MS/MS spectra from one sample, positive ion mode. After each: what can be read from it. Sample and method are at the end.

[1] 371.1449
73.0468 (int. 2) 91.0575 (int. 5) 146.0601 (int. 77)[C9H8NO+] 174.0551 (int. 88)[C10H8NO2+ (C6H15NO6 lost)] 192.0656 (int. 100)[C10H10NO3+ (C6H13NO5 lost)] 210.1492 (int. 2) 285.0103 (int. 2)
-> C16H23N2O8+; most likely C16H19NO8 as [M+NH4]+. No structure assigned. It comes off at 3.9 min.
Chance of each structure for C16H19NO8 [M+NH4]+: 0.35 2-oxindole-3-acetyl-glucose, O=C(CC1C(=O)Nc2ccccc21)OC1OC(CO)C(O)C(O)C1O; 0.03 O=C(O)Cc1cn(OC2OC(CO)C(O)C(O)C2O)c2ccccc12; 0.03 O=C(O)CC1C(=O)N(C2OC(CO)C(O)C(O)C2O)c2ccccc21; 0.59 something else

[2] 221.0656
55.0182 (int. 24)[C3H3O+ (C5H10O6 lost)] 73.0285 (int. 85)[C3H5O2+ (C5H8O5 lost)] 87.0441 (int. 100)[C4H7O2+ (C4H6O5 lost)] 105.0548 (int. 29)[C4H9O3+ (C4H4O4 lost)] 161.0450 (int. 1)
-> C8H13O7+; most likely C8H12O7 as [M+H]+. No structure assigned. It comes off at 3.8 min.

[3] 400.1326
130.0653 (int. 4)[C9H8N+] 150.0550 (int. 6)[C8H8NO2+] 152.0707 (int. 28)[C8H10NO2+] 166.0736 (int. 1) 175.0865 (int. 2) 176.0945 (int. 6) 184.0426 (int. 1) 209.0744 (int. 1) 219.0765 (int. 6)[C11H11N2O3+ (C9H11NOS lost)] 225.0872 (int. 1)
227.0848 (int. 21) 237.0869 (int. 10)[C11H13N2O4+ (C9H9NS lost)] 271.0747 (int. 100)
-> Formula only (level 4): C20H21N3O4S, [M+H]+. It comes off at 4.1 min.

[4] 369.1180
53.0389 (int. 1) 69.0336 (int. 7)[C4H5O+] 71.0492 (int. 6)[C4H7O+] 81.0335 (int. 14)[C5H5O+] 85.0284 (int. 14)[C4H5O2+] 97.0285 (int. 100)[C5H5O2+] 99.0441 (int. 8)[C5H7O2+] 109.0285 (int. 15)[C6H5O2+] 119.0492 (int. 1) 127.0390 (int. 46)[C6H7O3+]
145.0495 (int. 4) 147.0441 (int. 2) 175.0390 (int. 16)[C10H7O3+ (C7H14O6 lost)] 207.0652 (int. 49)[C11H11O4+ (C6H10O5 lost)]
-> Composition C17H21O9+; not identified further. Likely class: Cinnamic acids and derivatives. It comes off at 4.1 min.

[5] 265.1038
72.0808 (int. 2) 88.0757 (int. 100)[C4H10NO+ (C6H11NOS2 lost)] 98.0601 (int. 3) 114.0372 (int. 42)[C5H8NS+ (C5H13NO2S lost)] 118.0683 (int. 1) 119.0527 (int. 2) 130.0323 (int. 18)[C5H8NOS+ (C5H13NOS lost)] 178.0356 (int. 46)[C6H12NOS2+ (C4H9NO lost)] 201.1057 (int. 33)[C9H17N2OS+ (CH4OS lost)] 265.1039 (int. 2)[C10H21N2O2S2+ (precursor)]
-> C10H21N2O2S2+; most likely C10H20N2O2S2 as [M+H]+. No structure assigned. Likely class: Oxazinanes. It comes off at 4.0 min.
Chance of each structure for C10H20N2O2S2 [M+H]+: 0.19 N-(4-methylsulfinylbutyl)morpholine-4-carbothioamide, CS(=O)CCCCNC(=S)N1CCOCC1; 0.81 something else

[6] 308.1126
97.0285 (int. 1) 118.0651 (int. 6)[C8H8N+ (C7H10O6 lost)] 130.0652 (int. 100)[C9H8N+ (C6H10O6 lost)] 156.0804 (int. 1) 158.0601 (int. 5)[C10H8NO+ (C5H10O5 lost)] 158.0799 (int. 1) 160.0757 (int. 3) 168.0804 (int. 2) 170.0966 (int. 1) 172.0757 (int. 6)[C11H10NO+ (C4H8O5 lost)]
180.0808 (int. 1) 184.0756 (int. 4)[C12H10NO+ (C3H8O5 lost)] 196.0754 (int. 2) 198.0914 (int. 4)[C13H12NO+ (C2H6O5 lost)] 200.0709 (int. 1) 214.0860 (int. 3) 226.0861 (int. 5)[C14H12NO2+ (CH6O4 lost)] 244.0968 (int. 58)[C14H14NO3+ (CH2O2 + H2O lost)] 262.1076 (int. 16)[C14H16NO4+ (CH2O2 lost)] 308.1096 (int. 6)[C15H18NO6+ (precursor)]
-> Composition C15H18NO6+; not identified further. It comes off at 4.1 min.

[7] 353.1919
86.0965 (int. 14)[C5H12N+] 128.1071 (int. 100)[C7H14NO+] 132.1020 (int. 21)[C6H14NO2+] 156.1020 (int. 32)[C8H14NO2+ (C6H15NO6 lost)] 174.1126 (int. 48)[C8H16NO3+ (C6H13NO5 lost)] 175.0391 (int. 2) 207.0653 (int. 7)[C11H11O4+ (C3H18N2O4 lost)]
-> C14H29N2O8+; most likely C14H25NO8 as [M+NH4]+. No structure assigned. Likely class: Carboxylic acids and derivatives. It comes off at 3.8 min.

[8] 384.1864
55.0545 (int. 5)[C4H7+] 69.0336 (int. 4)[C4H5O+] 81.0336 (int. 3) 83.0855 (int. 60)[C6H11+] 85.0284 (int. 30)[C4H5O2+] 87.0077 (int. 7)[C3H3O3+] 97.0284 (int. 11)[C5H5O2+] 99.0442 (int. 4) 101.0962 (int. 100)[C6H13O+] 105.0183 (int. 39)[C3H5O4+]
109.0285 (int. 13)[C6H5O2+] 119.1067 (int. 17)[C6H15O2+] 127.0390 (int. 37)[C6H7O3+] 145.0495 (int. 16)[C6H9O4+] 159.0289 (int. 5)[C6H7O5+] 189.0392 (int. 2) 213.0392 (int. 3) 231.0502 (int. 9)
-> C15H30NO10+; most likely C15H26O10 as [M+NH4]+. No structure assigned. Likely class: Fatty Acyls. It comes off at 3.7 min.

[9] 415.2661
70.0652 (int. 5)[C4H8N+] 72.0806 (int. 2) 86.0964 (int. 73)[C5H12N+] 112.0870 (int. 2) 114.0552 (int. 1) 115.0867 (int. 4)[C5H11N2O+] 130.0863 (int. 15)[C6H12NO2+] 147.1128 (int. 5)[C6H15N2O2+] 156.1133 (int. 21)[C7H14N3O+] 172.1080 (int. 47)[C7H14N3O2+]
188.0707 (int. 10)[C11H10NO2+] 189.1343 (int. 4)[C7H17N4O2+] 210.1237 (int. 5)[C10H16N3O2+] 227.1388 (int. 7)[C11H19N2O3+ (C7H16N4O2 lost)] 228.1343 (int. 5)[C10H18N3O3+ (C8H17N3O2 lost)] 253.1658 (int. 2) 285.1921 (int. 36)[C13H25N4O3+ (C5H10N2O2 lost)] 302.2189 (int. 1) 356.2203 (int. 2) 373.2450 (int. 3)[C17H33N4O5+ (CH2N2 lost)]
397.2557 (int. 2) 415.2661 (int. 100)[C18H35N6O5+ (precursor)]
-> C18H35N6O5+; most likely C18H34N6O5 as [M+H]+. No structure assigned. Likely class: Polypeptides. It comes off at 4.0 min.

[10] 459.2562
72.0809 (int. 47)[C4H10N+] 86.0963 (int. 13)[C5H12N+] 87.0553 (int. 19)[C3H7N2O+] 132.1022 (int. 3) 148.0608 (int. 4) 167.0447 (int. 2) 184.0719 (int. 26)[C7H10N3O3+] 185.1652 (int. 7)[C10H21N2O+] 186.1241 (int. 8)[C8H16N3O2+] 195.0402 (int. 7)[C8H7N2O4+]
201.0985 (int. 15)[C7H13N4O3+] 212.0665 (int. 38)[C8H10N3O4+] 229.0932 (int. 100)[C8H13N4O4+] 231.1711 (int. 3) 247.1291 (int. 7)[C10H19N2O5+] 266.1132 (int. 17)[C12H16N3O4+ (C7H19N3O3 lost)] 269.1231 (int. 3) 283.1406 (int. 13)[C12H19N4O4+ (C7H16N2O3 lost)] 293.1248 (int. 3) 294.1082 (int. 6)
311.1355 (int. 8)[C13H19N4O5+ (C6H16N2O2 lost)] 328.1624 (int. 17)[C13H22N5O5+ (C6H13NO2 lost)]
-> C19H35N6O7+; most likely C19H34N6O7 as [M+H]+. No structure assigned. Likely class: Polypeptides. It comes off at 3.8 min.
Chance of each structure for C19H34N6O7 [M+H]+: 0.12 CC(C)CC(NC(=O)C(NC(=O)C(CC(N)=O)NC(=O)C(N)CC(N)=O)C(C)C)C(=O)O (in silico); 0.04 CCC(C)C(NC(=O)C(NC(=O)C(CC(N)=O)NC(=O)C(N)CC(N)=O)C(C)C)C(=O)O (in silico); 0.84 something else

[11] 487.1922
85.0284 (int. 8)[C4H5O2+] 97.0284 (int. 2) 118.0650 (int. 4) 127.0390 (int. 2) 130.0651 (int. 99)[C9H8N+] 145.0495 (int. 3) 158.0600 (int. 1) 172.0756 (int. 5)[C11H10NO+] 184.0757 (int. 3) 196.0756 (int. 2)
198.0914 (int. 3) 214.0861 (int. 3) 226.0860 (int. 5)[C14H12NO2+] 244.0967 (int. 86)[C14H14NO3+] 262.1072 (int. 100)[C14H16NO4+] 290.1021 (int. 2) 308.1126 (int. 53)[C15H18NO6+ (C6H13NO5 lost)]
-> Composition C21H31N2O11+; not identified further. It comes off at 4.0 min.

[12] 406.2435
69.0337 (int. 7)[C4H5O+] 85.0284 (int. 18)[C4H5O2+] 95.0855 (int. 6)[C7H11+] 109.1011 (int. 13)[C8H13+] 119.0856 (int. 25)[C9H11+] 121.1012 (int. 5)[C9H13+] 123.1168 (int. 30)[C9H15+] 124.1202 (int. 13) 133.1012 (int. 23)[C10H13+] 137.0960 (int. 6)[C9H13O+]
147.1169 (int. 10)[C11H15+] 149.0964 (int. 5)[C10H13O+] 149.1324 (int. 5)[C11H17+] 162.0222 (int. 7) 173.1326 (int. 10)[C13H17+] 175.1482 (int. 100)[C13H19+] 191.1433 (int. 47)[C13H19O+] 207.1385 (int. 8)[C13H19O2+ (C6H17NO6 lost)] 208.1415 (int. 5) 209.1454 (int. 5)
209.1521 (int. 6) 259.1110 (int. 22)
-> C19H36NO8+; most likely C19H32O8 as [M+NH4]+. No structure assigned. It comes off at 4.0 min.

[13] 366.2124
69.0700 (int. 40)[C5H9+] 71.0493 (int. 17)[C4H7O+] 73.0649 (int. 3) 81.0698 (int. 6)[C6H9+] 85.0285 (int. 17)[C4H5O2+] 93.0700 (int. 4) 95.0856 (int. 4) 97.0288 (int. 3) 97.0649 (int. 100)[C6H9O+] 101.0599 (int. 3)
107.0858 (int. 8)[C8H11+] 109.0648 (int. 2) 109.1012 (int. 17)[C8H13+] 121.1012 (int. 18)[C9H13+] 123.1169 (int. 29)[C9H15+] 127.0389 (int. 8)[C6H7O3+] 133.1015 (int. 6)[C10H13+] 139.1121 (int. 7)[C9H15O+] 145.0496 (int. 9)[C6H9O4+] 151.1119 (int. 16)[C10H15O+]
169.1222 (int. 8)[C10H17O2+ (C6H15NO6 lost)] 173.0438 (int. 1)
-> C16H32NO8+; most likely C16H28O8 as [M+NH4]+. No structure assigned. It comes off at 3.8 min.

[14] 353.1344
85.0286 (int. 1) 119.0493 (int. 3) 128.1071 (int. 5)[C7H14NO+] 129.0660 (int. 5)[C5H9N2O2+] 130.0500 (int. 4) 147.0442 (int. 4)[C9H7O2+] 147.0765 (int. 3) 156.1021 (int. 2) 173.0710 (int. 7)[C10H9N2O+ (C6H12O6 lost)] 174.0746 (int. 10)
174.1123 (int. 3) 175.0391 (int. 38)[C10H7O3+ (C6H14N2O4 lost)] 207.0653 (int. 100)[C11H11O4+ (C5H10N2O3 lost)]
-> C16H21N2O7+; most likely C16H20N2O7 as [M+H]+. No structure assigned. Likely class: Carboxylic acids and derivatives. It comes off at 3.9 min.
Chance of each structure for C16H20N2O7 [M+H]+: 0.22 COc1cc(C=CC(=O)NC(CCC(N)=O)C(=O)O)cc(OC)c1O (in silico); 0.78 something else

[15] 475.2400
70.0652 (int. 7)[C4H8N+] 72.0809 (int. 45)[C4H10N+] 73.0842 (int. 7) 86.0965 (int. 100)[C5H12N+] 87.0554 (int. 9)[C3H7N2O+] 102.0550 (int. 13)[C4H8NO2+] 118.0861 (int. 6)[C5H12NO2+] 181.0609 (int. 7)[C8H9N2O3+] 199.0715 (int. 18)[C8H11N2O4+] 201.1236 (int. 7)[C9H17N2O3+]
216.0979 (int. 27)[C8H14N3O4+] 217.0820 (int. 8)[C8H13N2O5+] 217.1016 (int. 17)[C17H13+] 226.0820 (int. 11)[C9H12N3O4+] 227.0668 (int. 21)[C9H11N2O5+] 227.0862 (int. 7)[C18H11+] 231.1702 (int. 13)[C11H23N2O3+] 232.1736 (int. 6) 244.0929 (int. 32)[C9H14N3O5+] 245.0770 (int. 30)[C9H13N2O6+]
245.0971 (int. 22) 344.1646 (int. 8)
-> C20H35N4O9+; most likely C20H34N4O9 as [M+H]+. No structure assigned. Likely class: Polypeptides. It comes off at 3.9 min.

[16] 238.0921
55.0182 (int. 16)[C3H3O+ (C5H13NO6 lost)] 59.0493 (int. 2) 63.0062 (int. 2) 73.0285 (int. 81)[C3H5O2+ (C5H11NO5 lost)] 87.0442 (int. 100)[C4H7O2+ (C4H9NO5 lost)] 105.0547 (int. 43)[C4H9O3+ (C4H7NO4 lost)] 143.0214 (int. 2) 161.0448 (int. 14)[C6H9O5+ (C2H7NO2 lost)] 176.8508 (int. 2) 207.0502 (int. 10)[C7H11O7+ (CH5N lost)]
221.0659 (int. 9)[C8H13O7+ (NH3 lost)]
-> C8H16NO7+; most likely C8H12O7 as [M+NH4]+. No structure assigned. It comes off at 3.8 min.

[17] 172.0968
59.0494 (int. 2) 68.0496 (int. 3) 70.0290 (int. 2) 70.0653 (int. 10)[C4H8N+ (C4H6O3 lost)] 72.0809 (int. 3) 84.0445 (int. 1) 84.9597 (int. 2) 89.9400 (int. 5) 98.0967 (int. 4) 107.9503 (int. 6)
108.0807 (int. 3) 112.0758 (int. 20)[C6H10NO+ (C2H4O2 lost)] 125.9611 (int. 6) 126.0914 (int. 100)[C7H12NO+ (CH2O2 lost)] 130.0861 (int. 4) 130.9665 (int. 24) 140.0705 (int. 4)[C7H10NO2+ (CH4O lost)] 148.9437 (int. 2) 148.9771 (int. 51) 172.0968 (int. 71)[C8H14NO3+ (precursor)]
-> Composition C8H14NO3+; not identified further. It comes off at 3.8 min.

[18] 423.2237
72.0809 (int. 100)[C4H10N+] 86.0963 (int. 7)[C5H12N+] 100.0217 (int. 6) 120.0808 (int. 31)[C8H10N+] 136.0763 (int. 4) 143.1181 (int. 28)[C7H15N2O+] 146.0271 (int. 30) 159.1128 (int. 13)[C7H15N2O2+] 162.0919 (int. 5)[C10H12NO+] 171.1129 (int. 31)[C8H15N2O2+]
182.0813 (int. 26)[C9H12NO3+] 187.1078 (int. 15)[C8H15N2O3+] 189.1234 (int. 23)[C8H17N2O3+] 207.1129 (int. 23)[C11H15N2O2+] 217.0972 (int. 23)[C12H13N2O2+] 218.0821 (int. 6)[C12H12NO3+] 235.1078 (int. 15)[C12H15N2O3+ (C8H16N2O3 lost)] 253.1189 (int. 10)[C12H17N2O4+ (C8H14N2O2 lost)] 260.0913 (int. 5)[C14H14NO4+ (C6H17N3O2 lost)] 302.1003 (int. 5)
334.0753 (int. 4) 363.1017 (int. 6)
-> C20H31N4O6+; most likely C20H30N4O6 as [M+H]+. No structure assigned. Likely class: Polypeptides. It comes off at 4.0 min.

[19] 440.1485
146.0271 (int. 12)[C5H8NO2S+] 188.0377 (int. 7)[C7H10NO3S+] 235.1076 (int. 16)[C12H15N2O3+] 241.0966 (int. 7)[C14H13N2O2+ (C5H13NO5S lost)] 242.0483 (int. 4)[C10H12NO4S+ (C9H14N2O3 lost)] 243.1155 (int. 6)[C11H19N2O2S+ (C8H7NO5 lost)] 259.1077 (int. 15)[C14H15N2O3+ (C5H11NO4S lost)] 283.1076 (int. 15)[C16H15N2O3+ (C3H11NO4S lost)] 285.1233 (int. 46)[C16H17N2O3+ (C3H9NO4S lost)] 301.1182 (int. 100)[C16H17N2O4+ (C3H9NO3S lost)]
302.1017 (int. 9) 303.1339 (int. 7)[C16H19N2O4+ (C3H7NO3S lost)] 317.1369 (int. 57)[C16H19N3O4+•] 318.1262 (int. 14) 319.1290 (int. 17)[C16H19N2O5+ (C3H7NO2S lost)] 360.1375 (int. 7)[C18H22N3O3S+ (CH4O4 lost)] 362.1166 (int. 27)[C17H20N3O4S+ (C2H6O3 lost)] 363.1001 (int. 8)[C17H19N2O5S+ (C2H7NO2 lost)] 404.1274 (int. 44)[C19H22N3O5S+ (2 H2O lost)] 405.1115 (int. 19)[C19H21N2O6S+ (H2O + NH3 lost)]
422.1379 (int. 38)[C19H24N3O6S+ (H2O lost)] 423.1219 (int. 4)
-> C19H26N3O7S+; most likely C19H25N3O7S as [M+H]+. No structure assigned. It comes off at 4.0 min.

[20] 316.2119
62.0603 (int. 5)[C2H8NO+] 81.0699 (int. 2) 102.0914 (int. 100)[C5H12NO+] 115.0388 (int. 3) 123.1169 (int. 21)[C9H15+ (C7H15NO5 lost)] 128.1069 (int. 3) 133.0499 (int. 2) 184.1698 (int. 2) 316.2119 (int. 37)[C16H30NO5+ (precursor)]
-> C16H30NO5+; most likely C16H29NO5 as [M+H]+. No structure assigned. Likely class: Fatty Acyls. It comes off at 3.8 min.
Chance of each structure for C16H29NO5 [M+H]+: 0.11 COC(=O)CCC(=O)OCCN1C(C)(C)CC(O)CC1(C)C; 0.03 CC1(C)CC(OC(=O)CCCC(=O)O)CC(C)(C)N1CCO (in silico); 0.03 COC(=O)CCC(=O)OC1CC(C)(C)N(CCO)C(C)(C)C1 (in silico); 0.83 something else

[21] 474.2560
72.0809 (int. 72)[C4H10N+] 86.0965 (int. 6)[C5H12N+] 87.0553 (int. 17)[C3H7N2O+] 102.0550 (int. 20)[C4H8NO2+] 132.1020 (int. 10)[C6H14NO2+] 171.0765 (int. 7)[C7H11N2O3+] 181.0607 (int. 7)[C8H9N2O3+] 185.0557 (int. 9)[C7H9N2O4+] 198.0871 (int. 5)[C8H12N3O3+] 199.0714 (int. 22)[C8H11N2O4+]
216.0979 (int. 77)[C8H14N3O4+] 226.0822 (int. 33)[C9H12N3O4+] 227.0662 (int. 7)[C9H11N2O5+] 231.1703 (int. 18)[C11H23N2O3+] 244.0928 (int. 100)[C9H14N3O5+] 245.0766 (int. 6)[C9H13N2O6+] 279.1454 (int. 5)[C13H19N4O3+ (C7H17NO5 lost)] 281.1136 (int. 7)[C13H17N2O5+ (C7H19N3O3 lost)] 284.1241 (int. 15)[C12H18N3O5+ (C8H18N2O3 lost)] 308.1241 (int. 6)
326.1348 (int. 11)[C14H20N3O6+ (C6H16N2O2 lost)] 343.1613 (int. 23)[C14H23N4O6+ (C6H13NO2 lost)]
-> C20H36N5O8+; most likely C20H35N5O8 as [M+H]+. No structure assigned. It comes off at 3.9 min.

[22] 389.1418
72.0810 (int. 5) 85.0284 (int. 2) 86.0964 (int. 2) 95.0492 (int. 3) 99.0441 (int. 3) 109.1012 (int. 5)[C8H13+] 123.1169 (int. 2) 133.1012 (int. 10)[C10H13+] 151.1118 (int. 2) 153.0910 (int. 8)[C9H13O2+]
167.0325 (int. 2) 173.1323 (int. 7)[C13H17+] 185.0428 (int. 3) 191.1436 (int. 10)[C13H19O+ (C2H7NaO9 lost)] 209.1534 (int. 14)[C13H21O2+ (C2H5NaO8 lost)] 227.0521 (int. 11)[C8H12NaO6+ (C7H14O4 lost)] 271.0425 (int. 7)[C9H12NaO8+ (C6H14O2 lost)] 285.1306 (int. 2) 303.1420 (int. 21)[C12H24NaO7+ (C3H2O3 lost)] 327.1401 (int. 2)
345.1521 (int. 76)[C14H26NaO8+ (CO2 lost)] 389.1417 (int. 100)[C15H26NaO10+ (precursor)]
-> C15H26NaO10+; most likely C15H26O10 as [M+Na]+. No structure assigned. Likely class: Fatty Acyls. It comes off at 3.7 min.

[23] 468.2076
70.0650 (int. 2) 81.0698 (int. 4) 86.0963 (int. 2) 105.0700 (int. 22)[C8H9+] 107.0859 (int. 2) 109.0287 (int. 3) 127.0389 (int. 7)[C6H7O3+] 133.0647 (int. 11)[C9H9O+] 133.1013 (int. 4) 135.0803 (int. 2)
151.0753 (int. 35)[C9H11O2+] 161.0965 (int. 2) 179.0715 (int. 3) 197.0810 (int. 3) 215.0913 (int. 9)[C10H15O5+] 253.1435 (int. 29)[C14H21O4+] 269.1286 (int. 2) 270.1321 (int. 9) 271.1177 (int. 100)[C13H19O6+ (C6H15NO6 lost)] 271.1522 (int. 8)
284.0348 (int. 2) 320.7596 (int. 2)
-> C19H34NO12+; most likely C19H30O12 as [M+NH4]+. No structure assigned. Likely class: Prenol lipids. It comes off at 4.1 min.

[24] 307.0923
71.0492 (int. 2) 84.0447 (int. 4) 109.1011 (int. 2) 127.1117 (int. 10) 130.0651 (int. 45)[C9H8N+ (C5H7NO6 lost)] 132.0446 (int. 2) 145.0260 (int. 7) 146.0602 (int. 6)[C9H8NO+ (C5H7NO5 lost)] 157.0761 (int. 100)[C10H9N2+ (C4H6O6 lost)] 158.0600 (int. 78)[C10H8NO+ (C4H7NO5 lost)]
175.0866 (int. 72)[C10H11N2O+ (C4H4O5 lost)] 185.0423 (int. 36) 199.0871 (int. 3) 201.0657 (int. 9)[C11H9N2O2+ (C3H6O4 lost)] 203.0819 (int. 7)[C11H11N2O2+ (C3H4O4 lost)] 221.0923 (int. 6)[C11H13N2O3+ (C3H2O3 lost)] 239.1133 (int. 2) 243.0765 (int. 26)[C13H11N2O3+ (CH2O2 + H2O lost)] 247.0714 (int. 2) 261.0867 (int. 41)[C13H13N2O4+ (CH2O2 lost)]
271.0728 (int. 2) 289.0836 (int. 5)
-> C14H15N2O6+; most likely C14H14N2O6 as [M+H]+. No structure assigned. It comes off at 4.1 min.

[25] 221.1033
69.0700 (int. 1)[C5H9+ (C5H4N4O2 lost)] 73.0284 (int. 2)[C3H5O2+ (C7H8N4 lost)] 87.0442 (int. 3)[C4H7O2+ (C6H6N4 lost)] 101.0597 (int. 1)[C5H9O2+ (C5H4N4 lost)] 105.0544 (int. 1) 118.0651 (int. 2)[C8H8N+ (C2H5N3O2 lost)] 133.0763 (int. 4)[C8H9N2+ (C2H4N2O2 lost)] 141.0406 (int. 2)[C4H5N4O2+ (C6H8 lost)] 150.1026 (int. 13)[C8H12N3+ (C2HNO2 lost)] 152.0708 (int. 1)
153.0411 (int. 3)[C5H5N4O2+ (C5H8 lost)] 160.0757 (int. 1) 161.0709 (int. 12)[C9H9N2O+ (CH4N2O lost)] 161.0965 (int. 1) 176.0815 (int. 1)[C9H10N3O+ (CH3NO lost)] 178.0975 (int. 25)[C9H12N3O+ (HNCO lost)] 192.0641 (int. 1) 193.0720 (int. 7)[C8H9N4O2+ (C2H4 lost)] 204.0768 (int. 8)[C10H10N3O2+ (NH3 lost)] 221.1033 (int. 100)[C10H13N4O2+ (precursor)]
-> Composition C10H13N4O2+; not identified further. It comes off at 3.9 min.

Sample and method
Species: Arabidopsis thaliana
Instrument: Q Exactive
Genotype: wild type (Columbia)
Dataset: Expression of kava SPS1, SPS2, and CHS in Arabidopsis thaliana
